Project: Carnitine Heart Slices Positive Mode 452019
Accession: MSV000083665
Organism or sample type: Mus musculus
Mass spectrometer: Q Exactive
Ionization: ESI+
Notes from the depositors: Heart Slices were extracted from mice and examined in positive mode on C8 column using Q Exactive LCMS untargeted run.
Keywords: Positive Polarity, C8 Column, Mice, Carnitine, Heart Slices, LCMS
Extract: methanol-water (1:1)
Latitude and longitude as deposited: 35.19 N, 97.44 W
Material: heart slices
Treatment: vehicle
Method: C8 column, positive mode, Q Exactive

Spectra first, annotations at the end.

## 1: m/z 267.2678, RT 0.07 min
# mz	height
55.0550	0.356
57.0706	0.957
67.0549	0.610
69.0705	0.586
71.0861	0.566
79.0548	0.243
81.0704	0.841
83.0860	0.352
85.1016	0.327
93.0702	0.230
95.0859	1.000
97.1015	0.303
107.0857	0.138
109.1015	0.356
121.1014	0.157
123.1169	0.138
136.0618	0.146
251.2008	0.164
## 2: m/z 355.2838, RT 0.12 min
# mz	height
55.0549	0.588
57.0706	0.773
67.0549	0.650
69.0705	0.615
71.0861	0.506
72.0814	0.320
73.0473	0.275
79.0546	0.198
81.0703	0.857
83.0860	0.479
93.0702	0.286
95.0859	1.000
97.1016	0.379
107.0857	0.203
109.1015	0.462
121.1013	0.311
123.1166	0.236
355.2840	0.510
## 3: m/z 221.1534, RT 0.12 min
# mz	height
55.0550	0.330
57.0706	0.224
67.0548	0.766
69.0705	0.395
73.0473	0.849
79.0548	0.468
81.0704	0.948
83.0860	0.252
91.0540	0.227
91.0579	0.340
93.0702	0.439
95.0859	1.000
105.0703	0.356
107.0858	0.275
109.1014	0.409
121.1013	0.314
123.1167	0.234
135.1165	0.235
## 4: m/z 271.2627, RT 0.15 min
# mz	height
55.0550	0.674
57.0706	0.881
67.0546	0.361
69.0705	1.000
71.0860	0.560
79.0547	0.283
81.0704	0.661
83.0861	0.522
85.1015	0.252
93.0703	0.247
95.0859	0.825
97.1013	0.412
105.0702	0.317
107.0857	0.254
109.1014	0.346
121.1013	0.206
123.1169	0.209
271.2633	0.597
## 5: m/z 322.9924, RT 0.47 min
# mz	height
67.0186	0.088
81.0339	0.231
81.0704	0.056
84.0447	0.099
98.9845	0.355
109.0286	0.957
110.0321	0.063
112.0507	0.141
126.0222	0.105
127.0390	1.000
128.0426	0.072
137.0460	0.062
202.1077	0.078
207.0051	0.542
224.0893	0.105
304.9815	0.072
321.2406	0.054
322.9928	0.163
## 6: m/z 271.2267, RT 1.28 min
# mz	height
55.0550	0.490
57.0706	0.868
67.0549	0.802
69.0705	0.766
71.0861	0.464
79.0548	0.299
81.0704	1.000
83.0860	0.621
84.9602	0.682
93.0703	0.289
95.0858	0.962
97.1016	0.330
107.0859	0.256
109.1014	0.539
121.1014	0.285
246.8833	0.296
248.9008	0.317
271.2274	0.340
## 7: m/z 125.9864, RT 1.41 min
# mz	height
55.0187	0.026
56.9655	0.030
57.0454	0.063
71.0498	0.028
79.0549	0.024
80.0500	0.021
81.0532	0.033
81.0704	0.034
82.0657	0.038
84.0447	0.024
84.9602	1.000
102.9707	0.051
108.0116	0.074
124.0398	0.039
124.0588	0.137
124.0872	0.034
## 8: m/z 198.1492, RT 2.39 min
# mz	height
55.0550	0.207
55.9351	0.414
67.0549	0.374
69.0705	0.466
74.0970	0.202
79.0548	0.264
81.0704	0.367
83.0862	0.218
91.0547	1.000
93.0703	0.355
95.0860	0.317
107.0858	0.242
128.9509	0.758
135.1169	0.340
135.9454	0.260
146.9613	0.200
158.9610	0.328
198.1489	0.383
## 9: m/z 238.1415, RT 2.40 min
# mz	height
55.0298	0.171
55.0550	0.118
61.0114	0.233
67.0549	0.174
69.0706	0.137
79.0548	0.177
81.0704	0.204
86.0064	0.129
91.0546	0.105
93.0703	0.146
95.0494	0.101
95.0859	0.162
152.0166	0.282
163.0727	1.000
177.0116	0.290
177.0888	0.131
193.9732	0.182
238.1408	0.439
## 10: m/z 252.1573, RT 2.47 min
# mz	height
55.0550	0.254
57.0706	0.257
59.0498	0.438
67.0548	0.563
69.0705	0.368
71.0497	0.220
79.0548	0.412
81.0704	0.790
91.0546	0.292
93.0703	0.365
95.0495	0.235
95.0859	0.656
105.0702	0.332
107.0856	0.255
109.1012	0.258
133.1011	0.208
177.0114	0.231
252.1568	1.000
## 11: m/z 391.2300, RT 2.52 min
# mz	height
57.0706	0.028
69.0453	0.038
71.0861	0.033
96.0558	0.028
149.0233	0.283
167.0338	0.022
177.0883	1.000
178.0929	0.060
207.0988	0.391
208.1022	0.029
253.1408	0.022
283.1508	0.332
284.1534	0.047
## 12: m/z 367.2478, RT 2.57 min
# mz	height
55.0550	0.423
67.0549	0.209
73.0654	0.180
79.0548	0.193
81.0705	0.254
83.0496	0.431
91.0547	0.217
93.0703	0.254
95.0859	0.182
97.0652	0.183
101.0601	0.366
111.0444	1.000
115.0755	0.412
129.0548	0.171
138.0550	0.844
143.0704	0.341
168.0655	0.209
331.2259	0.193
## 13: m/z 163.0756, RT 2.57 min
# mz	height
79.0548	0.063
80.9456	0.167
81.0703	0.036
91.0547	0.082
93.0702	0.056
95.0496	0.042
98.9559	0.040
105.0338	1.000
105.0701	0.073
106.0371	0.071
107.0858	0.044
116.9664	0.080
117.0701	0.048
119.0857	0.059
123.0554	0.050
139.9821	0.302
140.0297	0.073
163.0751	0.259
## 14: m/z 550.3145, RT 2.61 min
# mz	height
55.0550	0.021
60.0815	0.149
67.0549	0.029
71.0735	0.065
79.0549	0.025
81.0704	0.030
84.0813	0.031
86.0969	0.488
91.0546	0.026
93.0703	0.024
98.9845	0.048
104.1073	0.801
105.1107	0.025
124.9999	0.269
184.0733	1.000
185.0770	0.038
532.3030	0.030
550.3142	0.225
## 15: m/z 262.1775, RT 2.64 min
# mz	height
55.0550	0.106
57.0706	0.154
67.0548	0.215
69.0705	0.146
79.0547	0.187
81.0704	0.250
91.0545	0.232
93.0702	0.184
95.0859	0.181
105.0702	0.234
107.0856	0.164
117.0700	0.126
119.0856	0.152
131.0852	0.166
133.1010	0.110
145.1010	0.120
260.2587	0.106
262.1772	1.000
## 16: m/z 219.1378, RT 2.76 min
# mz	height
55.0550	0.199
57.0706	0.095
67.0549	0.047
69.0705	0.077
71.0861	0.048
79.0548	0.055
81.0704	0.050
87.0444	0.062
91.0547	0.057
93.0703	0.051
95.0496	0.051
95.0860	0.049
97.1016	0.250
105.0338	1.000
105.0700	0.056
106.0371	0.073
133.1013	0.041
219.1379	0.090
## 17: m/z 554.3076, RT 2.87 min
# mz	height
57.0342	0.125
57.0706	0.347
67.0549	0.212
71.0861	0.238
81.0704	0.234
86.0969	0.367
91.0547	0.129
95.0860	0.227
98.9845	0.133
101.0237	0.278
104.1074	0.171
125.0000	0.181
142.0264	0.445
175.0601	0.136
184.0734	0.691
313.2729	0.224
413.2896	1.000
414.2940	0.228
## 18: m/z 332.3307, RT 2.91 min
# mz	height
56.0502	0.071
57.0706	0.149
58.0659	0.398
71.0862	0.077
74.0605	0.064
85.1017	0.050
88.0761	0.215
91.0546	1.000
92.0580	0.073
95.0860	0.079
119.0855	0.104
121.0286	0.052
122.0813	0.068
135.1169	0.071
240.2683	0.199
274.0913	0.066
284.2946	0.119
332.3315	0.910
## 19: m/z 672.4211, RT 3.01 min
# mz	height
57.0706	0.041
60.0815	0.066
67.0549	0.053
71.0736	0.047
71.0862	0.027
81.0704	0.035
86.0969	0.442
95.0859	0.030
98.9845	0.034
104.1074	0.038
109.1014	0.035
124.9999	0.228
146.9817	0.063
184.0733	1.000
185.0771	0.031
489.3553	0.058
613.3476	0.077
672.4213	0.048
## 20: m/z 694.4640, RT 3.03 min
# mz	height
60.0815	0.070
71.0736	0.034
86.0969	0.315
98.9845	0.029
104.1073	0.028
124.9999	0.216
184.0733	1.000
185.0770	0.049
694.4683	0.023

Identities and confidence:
1 (267.2678): Ion formula C18H35O+; adduct and structure open. Class: Fatty Acyls. Confidence 1.00.
Peaks: m/z 123.1169 C9H15+; m/z 121.1014 C9H13+; m/z 109.1015 C8H13+; m/z 107.0857 C8H11+; m/z 97.1015 C7H13+; m/z 95.0859 C7H11+; m/z 93.0702 C7H9+; m/z 85.1016 C6H13+; m/z 83.0860 C6H11+; m/z 81.0704 C6H9+; m/z 79.0548 C6H7+; m/z 71.0861 C5H11+; m/z 69.0705 C5H9+; m/z 67.0549 C5H7+; m/z 57.0706 C4H9+; m/z 55.0550 C4H7+
2 (355.2838): Ion formula C21H39O4+; adduct and structure open.
Peaks: m/z 355.2840 C21H39O4+ precursor; m/z 123.1166 C9H15+; m/z 121.1013 C9H13+; m/z 109.1015 C8H13+; m/z 107.0857 C8H11+; m/z 97.1016 C7H13+; m/z 95.0859 C7H11+; m/z 93.0702 C7H9+; m/z 83.0860 C6H11+; m/z 81.0703 C6H9+; m/z 79.0546 C6H7+; m/z 71.0861 C5H11+; m/z 69.0705 C5H9+; m/z 67.0549 C5H7+; m/z 57.0706 C4H9+; m/z 55.0549 C4H7+
3 (221.1534): Ion formula C14H21O2+; adduct and structure open. Confidence 0.98.
Peaks: m/z 135.1165 C10H15+ (loss of C4H6O2); m/z 123.1167 C9H15+ (loss of C5H6O2); m/z 121.1013 C9H13+; m/z 109.1014 C8H13+; m/z 107.0858 C8H11+; m/z 105.0703 C8H9+; m/z 95.0859 C7H11+; m/z 93.0702 C7H9+; m/z 91.0540 C7H7+; m/z 83.0860 C6H11+; m/z 81.0704 C6H9+; m/z 79.0548 C6H7+; m/z 69.0705 C5H9+; m/z 67.0548 C5H7+; m/z 57.0706 C4H9+; m/z 55.0550 C4H7+
4 (271.2627): Likely formula C17H34O2 ([M+H]+, ion C17H35O2+).
Peaks: m/z 271.2633 C17H35O2+ precursor; m/z 123.1169 C9H15+; m/z 121.1013 C9H13+; m/z 109.1014 C8H13+; m/z 107.0857 C8H11+; m/z 97.1013 C7H13+; m/z 95.0859 C7H11+; m/z 93.0703 C7H9+; m/z 85.1015 C6H13+; m/z 83.0861 C6H11+; m/z 81.0704 C6H9+; m/z 79.0547 C6H7+; m/z 71.0860 C5H11+; m/z 69.0705 C5H9+; m/z 67.0546 C5H7+; m/z 57.0706 C4H9+; m/z 55.0550 C4H7+
5 (322.9924): Ion formula C6H13O11P2+; adduct and structure open. Class: Organooxygen compounds. Confidence 0.99.
Peaks: m/z 322.9928 C6H13O11P2+ precursor; m/z 127.0390 C6H7O3+; m/z 109.0286 C6H5O2+; m/z 98.9845 H4O4P+; m/z 81.0704 C6H9+; m/z 81.0339 C5H5O+; m/z 67.0186 C4H3O+
Chance of each structure: Fosfructose, O=P(O)(O)OCC1OC(O)(COP(=O)(O)O)C(O)C1O as [M+H-H2O]+ (30%); 1,6-di-O-phosphono-fructose, O=C(COP(=O)(O)O)C(O)C(O)C(O)COP(=O)(O)O as [M+H-H2O]+ (7%); O=P(O)(O)OCC1OC2(COP(=O)(O)O2)C(O)C1O as [M+H]+ (4%); something else (59%)
6 (271.2267): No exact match. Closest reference: FA 18:2;O ([M+H]+ 297.2424), shifted by -26.0157 (-C2H2). Likely C16H30O3, observed as [M+H]+. Suggests C2H2 fewer. Treat the relationship as a lead only.
Peaks: m/z 271.2274 C16H31O3+ precursor; m/z 121.1014 C9H13+; m/z 109.1014 C8H13+; m/z 107.0859 C8H11+; m/z 97.1016 C7H13+; m/z 95.0858 C7H11+; m/z 93.0703 C7H9+; m/z 83.0860 C6H11+; m/z 81.0704 C6H9+; m/z 79.0548 C6H7+; m/z 71.0861 C5H11+; m/z 69.0705 C5H9+; m/z 67.0549 C5H7+; m/z 57.0706 C4H9+; m/z 55.0550 C4H7+
7 (125.9864): Unassigned.
8 (198.1492): Ion formula C11H20NO2+; adduct and structure open.
Peaks: m/z 198.1489 C11H20NO2+ precursor; m/z 135.1169 C10H15+ (loss of CH5NO2); m/z 107.0858 C8H11+ (loss of C3H9NO2); m/z 95.0860 C7H11+; m/z 93.0703 C7H9+; m/z 91.0547 C7H7+; m/z 83.0862 C6H11+; m/z 81.0704 C6H9+; m/z 79.0548 C6H7+; m/z 74.0970 C4H12N+; m/z 69.0705 C5H9+; m/z 67.0549 C5H7+; m/z 55.0550 C4H7+
9 (238.1415): Ion formula C11H21NNaO3+; adduct and structure open. This ion alone may not settle the call.
Peaks: m/z 238.1408 C11H21NNaO3+ precursor; m/z 177.0888 C9H14NaO2+ (loss of C2H7NO); m/z 163.0727 C8H12NaO2+ (loss of C3H9NO); m/z 95.0859 C7H11+; m/z 95.0494 C6H7O+; m/z 93.0703 C7H9+; m/z 91.0546 C7H7+; m/z 81.0704 C6H9+; m/z 79.0548 C6H7+; m/z 69.0706 C5H9+; m/z 67.0549 C5H7+; m/z 55.0550 C4H7+
10 (252.1573): Ion formula C12H23NNaO3+; adduct and structure open. This ion alone may not settle the call.
Peaks: m/z 252.1568 C12H23NNaO3+ precursor; m/z 133.1011 C10H13+; m/z 109.1012 C8H13+; m/z 107.0856 C8H11+; m/z 105.0702 C8H9+; m/z 95.0859 C7H11+; m/z 95.0495 C6H7O+; m/z 93.0703 C7H9+; m/z 91.0546 C7H7+; m/z 81.0704 C6H9+; m/z 79.0548 C6H7+; m/z 71.0497 C4H7O+; m/z 69.0705 C5H9+; m/z 67.0548 C5H7+; m/z 59.0498 C3H7O+; m/z 57.0706 C4H9+; m/z 55.0550 C4H7+
11 (391.2300): [M+H]+ of C15H30N6O6: Hexa(methoxymethyl)melamine, COCN(COC)c1nc(N(COC)COC)nc(N(COC)COC)n1. Class: Organonitrogen compounds.
Peaks: m/z 149.0233 C8H5O3+
Chance of each structure for C15H30N6O6 [M+H]+: Hexa(methoxymethyl)melamine, COCN(COC)c1nc(N(COC)COC)nc(N(COC)COC)n1 (91%); something else (9%)
12 (367.2478): Ion formula C21H35O5+; adduct and structure open.
Peaks: m/z 143.0704 C7H11O3+; m/z 129.0548 C6H9O3+; m/z 115.0755 C6H11O2+; m/z 111.0444 C6H7O2+; m/z 101.0601 C5H9O2+; m/z 97.0652 C6H9O+; m/z 95.0859 C7H11+; m/z 93.0703 C7H9+; m/z 91.0547 C7H7+; m/z 83.0496 C5H7O+; m/z 81.0705 C6H9+; m/z 79.0548 C6H7+; m/z 73.0654 C4H9O+; m/z 67.0549 C5H7+; m/z 55.0550 C4H7+
13 (163.0756): Ion formula C10H11O2+; adduct and structure open. Confidence 1.00.
Peaks: m/z 163.0751 C10H11O2+ precursor; m/z 119.0857 C9H11+ (loss of CO2); m/z 117.0701 C9H9+ (loss of CH2O2); m/z 107.0858 C8H11+ (loss of C2O2); m/z 105.0701 C8H9+ (loss of C2H2O2); m/z 105.0338 C7H5O+ (loss of C3H6O); m/z 95.0496 C6H7O+ (loss of C4H4O); m/z 93.0702 C7H9+ (loss of C3H2O2); m/z 91.0547 C7H7+ (loss of C3H4O2); m/z 79.0548 C6H7+ (loss of C4H4O2)
Chance of each structure for C10H10O2 [M+H]+: Allyl benzoate, C=CCOC(=O)c1ccccc1 (48%); Benzoylacetone, CC(=O)CC(=O)c1ccccc1 (17%); something else (35%)
14 (550.3145): Ion formula C26H49NO9P+; adduct and structure open. Confidence 0.93.
Peaks: m/z 550.3142 C26H49NO9P+ precursor; m/z 184.0733 C5H15NO4P+; m/z 124.9999 C2H6O4P+; m/z 104.1073 C5H14NO+; m/z 98.9845 H4O4P+; m/z 86.0969 C5H12N+; m/z 60.0815 C3H10N+
15 (262.1775): Ion formula C14H25NNaO2+; adduct and structure open. This ion alone may not settle the call.
Peaks: m/z 262.1772 C14H25NNaO2+ precursor; m/z 145.1010 C11H13+; m/z 133.1010 C10H13+; m/z 131.0852 C10H11+; m/z 119.0856 C9H11+; m/z 117.0700 C9H9+; m/z 107.0856 C8H11+; m/z 105.0702 C8H9+; m/z 95.0859 C7H11+; m/z 93.0702 C7H9+; m/z 91.0545 C7H7+; m/z 81.0704 C6H9+; m/z 79.0547 C6H7+; m/z 69.0705 C5H9+; m/z 67.0548 C5H7+; m/z 57.0706 C4H9+; m/z 55.0550 C4H7+
16 (219.1378): Ion formula C14H19O2+; adduct and structure open. Class: Benzene and substituted derivatives.
Peaks: m/z 219.1379 C14H19O2+ precursor; m/z 133.1013 C10H13+ (loss of C4H6O2); m/z 105.0700 C8H9+; m/z 105.0338 C7H5O+; m/z 97.1016 C7H13+; m/z 95.0860 C7H11+; m/z 95.0496 C6H7O+; m/z 93.0703 C7H9+; m/z 91.0547 C7H7+; m/z 87.0444 C4H7O2+; m/z 81.0704 C6H9+; m/z 79.0548 C6H7+; m/z 71.0861 C5H11+; m/z 69.0705 C5H9+; m/z 67.0549 C5H7+; m/z 57.0706 C4H9+; m/z 55.0550 C4H7+
17 (554.3076): Ion formula C25H49NO10P+; adduct and structure open. Class: Glycerophospholipids. Confidence 0.92.
Peaks: m/z 413.2896 C23H41O6+; m/z 184.0734 C5H15NO4P+; m/z 175.0601 C7H11O5+; m/z 142.0264 C2H9NO4P+; m/z 125.0000 C2H6O4P+; m/z 104.1074 C5H14NO+; m/z 101.0237 C4H5O3+; m/z 98.9845 H4O4P+; m/z 95.0860 C7H11+; m/z 91.0547 C7H7+; m/z 86.0969 C5H12N+; m/z 81.0704 C6H9+; m/z 71.0861 C5H11+; m/z 67.0549 C5H7+; m/z 57.0706 C4H9+; m/z 57.0342 C3H5O+
18 (332.3307): Ion formula C23H42N+; adduct and structure open. Class: Benzene and substituted derivatives.
Peaks: m/z 332.3315 C23H42N+ precursor; m/z 240.2683 C16H34N+ (loss of C7H8); m/z 135.1169 C10H15+; m/z 119.0855 C9H11+; m/z 95.0860 C7H11+; m/z 91.0546 C7H7+; m/z 85.1017 C6H13+; m/z 71.0862 C5H11+; m/z 58.0659 C3H8N+; m/z 57.0706 C4H9+; m/z 56.0502 C3H6N+
19 (672.4211): Ion formula C33H64NNaO9P+; adduct and structure open. This ion alone may not settle the call.
Peaks: m/z 672.4213 C33H64NNaO9P+ precursor; m/z 613.3476 C30H55NaO9P+ (loss of C3H9N); m/z 489.3553 C28H50NaO5+; m/z 146.9817 C2H5NaO4P+; m/z 86.0969 C5H12N+; m/z 67.0549 C5H7+; m/z 60.0815 C3H10N+; m/z 57.0706 C4H9+
20 (694.4640): [M]+ of PC 27:1;O2, C35H69NO10P.
Peaks: m/z 694.4683 C35H69NO10P+ precursor; m/z 184.0733 C5H15NO4P+; m/z 124.9999 C2H6O4P+; m/z 86.0969 C5H12N+; m/z 60.0815 C3H10N+
